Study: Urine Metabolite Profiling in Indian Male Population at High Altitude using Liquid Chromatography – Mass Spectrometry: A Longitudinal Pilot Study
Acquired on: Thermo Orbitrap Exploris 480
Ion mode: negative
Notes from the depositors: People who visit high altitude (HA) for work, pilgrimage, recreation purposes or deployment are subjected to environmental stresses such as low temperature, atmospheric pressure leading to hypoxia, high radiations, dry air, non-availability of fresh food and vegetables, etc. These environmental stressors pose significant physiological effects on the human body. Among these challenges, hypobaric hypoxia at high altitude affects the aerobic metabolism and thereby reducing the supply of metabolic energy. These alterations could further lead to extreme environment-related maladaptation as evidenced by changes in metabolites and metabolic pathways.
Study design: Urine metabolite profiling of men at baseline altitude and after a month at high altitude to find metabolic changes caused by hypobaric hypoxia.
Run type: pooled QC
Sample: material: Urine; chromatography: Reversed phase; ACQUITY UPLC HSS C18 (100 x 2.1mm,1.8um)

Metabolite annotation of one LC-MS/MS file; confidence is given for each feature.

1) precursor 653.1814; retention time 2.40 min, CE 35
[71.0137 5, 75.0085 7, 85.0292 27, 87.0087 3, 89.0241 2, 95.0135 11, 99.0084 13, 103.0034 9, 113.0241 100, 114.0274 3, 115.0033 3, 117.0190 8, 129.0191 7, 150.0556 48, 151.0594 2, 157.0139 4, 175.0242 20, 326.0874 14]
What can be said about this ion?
The ion is C28H33N2O16-. Class: Organooxygen compounds. Confidence 0.98.
Possible structures for C14H17NO8 [2M-H]- (probability): Acetaminophen glucuronide, CC(=O)Nc1ccc(OC2OC(C(=O)O)C(O)C(O)C2O)cc1 0.30; other 0.70
Assigned peaks: 71.0137 C3H3O2-; 75.0085 C2H3O3-; 85.0292 C4H5O2-; 95.0135 C5H3O2-; 99.0084 C4H3O3-; 103.0034 C3H3O4-; 113.0241 C5H5O3-; 117.0190 C4H5O4-; 129.0191 C5H5O4-; 150.0556 C8H8NO2-; 175.0242 C6H7O6-; 326.0874 C14H16NO8-

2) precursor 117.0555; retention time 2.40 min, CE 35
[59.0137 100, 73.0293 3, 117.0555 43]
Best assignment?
The ion is C5H9O3-. Confidence 1.00.
Assigned peaks: 59.0137 C2H3O2- (C3H6O lost); 117.0555 C5H9O3- precursor

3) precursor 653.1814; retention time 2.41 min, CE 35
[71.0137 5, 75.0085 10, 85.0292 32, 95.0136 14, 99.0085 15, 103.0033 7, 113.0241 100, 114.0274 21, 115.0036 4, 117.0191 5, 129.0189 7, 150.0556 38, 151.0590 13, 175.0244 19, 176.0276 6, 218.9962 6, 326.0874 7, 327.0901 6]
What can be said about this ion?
The ion is C28H33N2O16-. Class: Organooxygen compounds. Confidence 0.98.
Possible structures for C14H17NO8 [2M-H]- (probability): Acetaminophen glucuronide, CC(=O)Nc1ccc(OC2OC(C(=O)O)C(O)C(O)C2O)cc1 0.30; other 0.70
Assigned peaks: 71.0137 C3H3O2-; 75.0085 C2H3O3-; 85.0292 C4H5O2-; 95.0136 C5H3O2-; 99.0085 C4H3O3-; 103.0033 C3H3O4-; 113.0241 C5H5O3-; 117.0191 C4H5O4-; 129.0189 C5H5O4-; 150.0556 C8H8NO2-; 175.0244 C6H7O6-; 326.0874 C14H16NO8-

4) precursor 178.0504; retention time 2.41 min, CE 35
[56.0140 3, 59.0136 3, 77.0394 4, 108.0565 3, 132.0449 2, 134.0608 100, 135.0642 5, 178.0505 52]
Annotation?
The ion is C9H8NO3-. Confidence 1.00.
Assigned peaks: 134.0608 C8H8NO- (CO2 lost); 178.0505 C9H8NO3- precursor

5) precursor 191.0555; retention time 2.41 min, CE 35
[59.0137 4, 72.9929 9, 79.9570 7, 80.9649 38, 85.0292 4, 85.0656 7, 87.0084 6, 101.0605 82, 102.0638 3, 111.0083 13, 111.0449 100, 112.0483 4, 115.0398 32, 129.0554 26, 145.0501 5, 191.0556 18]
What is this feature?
The ion is C7H11O6-. Confidence 1.00.
Assigned peaks: 59.0137 C2H3O2-; 72.9929 C2HO3-; 85.0292 C4H5O2-; 85.0656 C5H9O-; 87.0084 C3H3O3-; 101.0605 C5H9O2- (C2H2O4 lost); 111.0083 C5H3O3- (C2H8O3 lost); 111.0449 C6H7O2- (CH4O4 lost); 115.0398 C5H7O3- (C2H4O3 lost); 129.0554 C6H9O3- (CH2O3 lost); 145.0501 C6H9O4- (CH2O2 lost); 191.0556 C7H11O6- precursor

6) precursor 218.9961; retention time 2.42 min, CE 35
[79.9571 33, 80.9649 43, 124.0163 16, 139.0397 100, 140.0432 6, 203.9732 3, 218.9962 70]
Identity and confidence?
The ion is C7H7O6S-. Class: Organic sulfuric acids and derivatives. Confidence 1.00.
Assigned peaks: 80.9649 HO3S-; 124.0163 C6H4O3-•; 139.0397 C7H7O3- (SO3 lost); 218.9962 C7H7O6S- precursor

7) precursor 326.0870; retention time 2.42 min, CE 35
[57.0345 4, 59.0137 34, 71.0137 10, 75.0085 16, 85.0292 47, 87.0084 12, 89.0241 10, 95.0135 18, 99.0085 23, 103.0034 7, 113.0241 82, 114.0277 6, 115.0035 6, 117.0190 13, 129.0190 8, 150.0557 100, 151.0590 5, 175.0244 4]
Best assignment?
[M-H]- of Acetaminophen glucuronide (C14H17NO8); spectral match. CC(=O)Nc1ccc(OC2OC(C(=O)O)C(O)C(O)C2O)cc1 Regioisomers cannot be ruled out by MS2. Compound class: Organooxygen compounds.
Assigned peaks: 57.0345 C3H5O-; 59.0137 C2H3O2-; 71.0137 C3H3O2-; 75.0085 C2H3O3-; 85.0292 C4H5O2-; 87.0084 C3H3O3-; 89.0241 C3H5O3-; 95.0135 C5H3O2-; 99.0085 C4H3O3-; 103.0034 C3H3O4-; 113.0241 C5H5O3-; 115.0035 C4H3O4-; 117.0190 C4H5O4-; 129.0190 C5H5O4-; 150.0557 C8H8NO2-; 175.0244 C6H7O6-

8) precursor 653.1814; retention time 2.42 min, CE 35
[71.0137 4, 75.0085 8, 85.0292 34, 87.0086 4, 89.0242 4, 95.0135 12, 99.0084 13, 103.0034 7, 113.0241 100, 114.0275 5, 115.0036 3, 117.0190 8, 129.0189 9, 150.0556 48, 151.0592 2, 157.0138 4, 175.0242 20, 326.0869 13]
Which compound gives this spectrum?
The ion is C28H33N2O16-. Class: Organooxygen compounds. Confidence 0.98.
Possible structures for C14H17NO8 [2M-H]- (probability): Acetaminophen glucuronide, CC(=O)Nc1ccc(OC2OC(C(=O)O)C(O)C(O)C2O)cc1 0.30; other 0.70
Assigned peaks: 75.0085 C2H3O3-; 85.0292 C4H5O2-; 95.0135 C5H3O2-; 99.0084 C4H3O3-; 103.0034 C3H3O4-; 113.0241 C5H5O3-; 117.0190 C4H5O4-; 129.0189 C5H5O4-; 150.0556 C8H8NO2-; 175.0242 C6H7O6-; 326.0869 C14H16NO8-

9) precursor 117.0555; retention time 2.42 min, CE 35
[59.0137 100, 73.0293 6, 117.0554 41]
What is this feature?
The ion is C5H9O3-. Confidence 1.00.
Assigned peaks: 59.0137 C2H3O2- (C3H6O lost); 73.0293 C3H5O2- (C2H4O lost); 117.0554 C5H9O3- precursor

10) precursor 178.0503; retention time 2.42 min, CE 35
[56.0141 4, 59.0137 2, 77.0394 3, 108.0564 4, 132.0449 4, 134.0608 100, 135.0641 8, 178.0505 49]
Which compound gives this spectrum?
The ion is C9H8NO3-. Confidence 1.00.
Assigned peaks: 134.0608 C8H8NO- (CO2 lost); 178.0505 C9H8NO3- precursor

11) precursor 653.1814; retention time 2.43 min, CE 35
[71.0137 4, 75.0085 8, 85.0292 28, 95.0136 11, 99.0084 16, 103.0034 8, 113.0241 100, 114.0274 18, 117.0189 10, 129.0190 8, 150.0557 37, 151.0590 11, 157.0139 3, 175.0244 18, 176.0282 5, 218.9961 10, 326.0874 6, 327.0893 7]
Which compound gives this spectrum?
The ion is C28H33N2O16-. Class: Organooxygen compounds. Confidence 0.98.
Possible structures for C14H17NO8 [2M-H]- (probability): Acetaminophen glucuronide, CC(=O)Nc1ccc(OC2OC(C(=O)O)C(O)C(O)C2O)cc1 0.30; other 0.70
Assigned peaks: 75.0085 C2H3O3-; 85.0292 C4H5O2-; 95.0136 C5H3O2-; 99.0084 C4H3O3-; 103.0034 C3H3O4-; 113.0241 C5H5O3-; 117.0189 C4H5O4-; 129.0190 C5H5O4-; 150.0557 C8H8NO2-; 175.0244 C6H7O6-; 326.0874 C14H16NO8-

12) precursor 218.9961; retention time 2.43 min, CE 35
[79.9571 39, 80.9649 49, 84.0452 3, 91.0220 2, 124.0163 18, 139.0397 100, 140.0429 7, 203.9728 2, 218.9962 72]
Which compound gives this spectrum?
The ion is C7H7O6S-. Class: Organic sulfuric acids and derivatives. Confidence 1.00.
Assigned peaks: 80.9649 HO3S-; 124.0163 C6H4O3-•; 139.0397 C7H7O3- (SO3 lost); 218.9962 C7H7O6S- precursor

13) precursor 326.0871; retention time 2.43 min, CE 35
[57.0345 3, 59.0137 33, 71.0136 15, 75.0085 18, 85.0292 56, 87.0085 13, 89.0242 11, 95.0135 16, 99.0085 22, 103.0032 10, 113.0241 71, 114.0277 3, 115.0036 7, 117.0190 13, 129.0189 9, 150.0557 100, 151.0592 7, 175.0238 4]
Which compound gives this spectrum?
Acetaminophen glucuronide, C14H17NO8, [M-H]-, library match (level 2). SMILES CC(=O)Nc1ccc(OC2OC(C(=O)O)C(O)C(O)C2O)cc1 Regioisomers cannot be ruled out by MS2. Class: Organooxygen compounds.
Assigned peaks: 57.0345 C3H5O-; 59.0137 C2H3O2-; 71.0136 C3H3O2-; 75.0085 C2H3O3-; 85.0292 C4H5O2-; 87.0085 C3H3O3-; 89.0242 C3H5O3-; 95.0135 C5H3O2-; 99.0085 C4H3O3-; 103.0032 C3H3O4-; 113.0241 C5H5O3-; 115.0036 C4H3O4-; 117.0190 C4H5O4-; 129.0189 C5H5O4-; 150.0557 C8H8NO2-; 175.0238 C6H7O6-

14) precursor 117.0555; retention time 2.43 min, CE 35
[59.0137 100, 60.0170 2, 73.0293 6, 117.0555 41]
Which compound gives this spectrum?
The ion is C5H9O3-. Confidence 1.00.
Assigned peaks: 59.0137 C2H3O2- (C3H6O lost); 73.0293 C3H5O2- (C2H4O lost); 117.0555 C5H9O3- precursor

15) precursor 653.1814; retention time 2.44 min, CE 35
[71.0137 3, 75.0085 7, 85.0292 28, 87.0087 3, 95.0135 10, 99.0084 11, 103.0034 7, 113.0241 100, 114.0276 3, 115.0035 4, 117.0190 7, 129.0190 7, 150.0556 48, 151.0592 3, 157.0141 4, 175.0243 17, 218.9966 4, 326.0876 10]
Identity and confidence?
The ion is C28H33N2O16-. Class: Organooxygen compounds. Confidence 0.98.
Possible structures for C14H17NO8 [2M-H]- (probability): Acetaminophen glucuronide, CC(=O)Nc1ccc(OC2OC(C(=O)O)C(O)C(O)C2O)cc1 0.30; other 0.70
Assigned peaks: 75.0085 C2H3O3-; 85.0292 C4H5O2-; 95.0135 C5H3O2-; 99.0084 C4H3O3-; 103.0034 C3H3O4-; 113.0241 C5H5O3-; 117.0190 C4H5O4-; 129.0190 C5H5O4-; 150.0556 C8H8NO2-; 175.0243 C6H7O6-; 326.0876 C14H16NO8-

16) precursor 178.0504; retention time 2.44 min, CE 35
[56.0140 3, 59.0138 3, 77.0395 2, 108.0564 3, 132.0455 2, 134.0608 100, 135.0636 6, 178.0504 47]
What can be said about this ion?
The ion is C9H8NO3-. Confidence 1.00.
Assigned peaks: 134.0608 C8H8NO- (CO2 lost); 178.0504 C9H8NO3- precursor

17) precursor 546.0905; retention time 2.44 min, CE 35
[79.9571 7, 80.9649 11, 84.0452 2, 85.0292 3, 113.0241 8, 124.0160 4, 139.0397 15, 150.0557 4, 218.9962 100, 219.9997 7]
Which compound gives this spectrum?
Level 4: C21H25NO14S | [M-H]-.
Assigned peaks: 80.9649 HO3S-; 113.0241 C5H5O3-; 139.0397 C7H7O3-; 218.9962 C7H7O6S-

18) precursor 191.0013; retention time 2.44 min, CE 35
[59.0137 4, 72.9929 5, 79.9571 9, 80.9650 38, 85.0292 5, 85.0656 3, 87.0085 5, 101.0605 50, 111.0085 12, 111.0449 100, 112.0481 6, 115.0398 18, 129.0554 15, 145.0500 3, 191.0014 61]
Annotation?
C6H7O5S-; most likely C6H8O5S as [M-H]-. No structure assigned. Confidence 0.96.
Assigned peaks: 72.9929 C2HO3-; 80.9650 HO3S-; 85.0292 C4H5O2-; 87.0085 C3H3O3-; 111.0085 C5H3O3- (CH4O2S lost); 111.0449 C6H7O2- (SO3 lost); 115.0398 C5H7O3- (CO2S lost); 191.0014 C6H7O5S- precursor

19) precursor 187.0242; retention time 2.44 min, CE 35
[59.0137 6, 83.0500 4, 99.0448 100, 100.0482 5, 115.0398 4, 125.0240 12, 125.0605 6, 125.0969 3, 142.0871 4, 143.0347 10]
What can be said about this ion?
The ion is C7H7O6-. Confidence 1.00.
Assigned peaks: 59.0137 C2H3O2-; 99.0448 C5H7O2- (C2O4 lost); 125.0240 C6H5O3- (CH2O3 lost); 143.0347 C6H7O4- (CO2 lost)

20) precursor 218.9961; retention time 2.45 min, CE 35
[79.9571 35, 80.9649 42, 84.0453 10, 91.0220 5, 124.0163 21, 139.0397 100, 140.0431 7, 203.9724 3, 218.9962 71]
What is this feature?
The ion is C7H7O6S-. Class: Organic sulfuric acids and derivatives. Confidence 1.00.
Assigned peaks: 80.9649 HO3S-; 124.0163 C6H4O3-•; 139.0397 C7H7O3- (SO3 lost); 218.9962 C7H7O6S- precursor
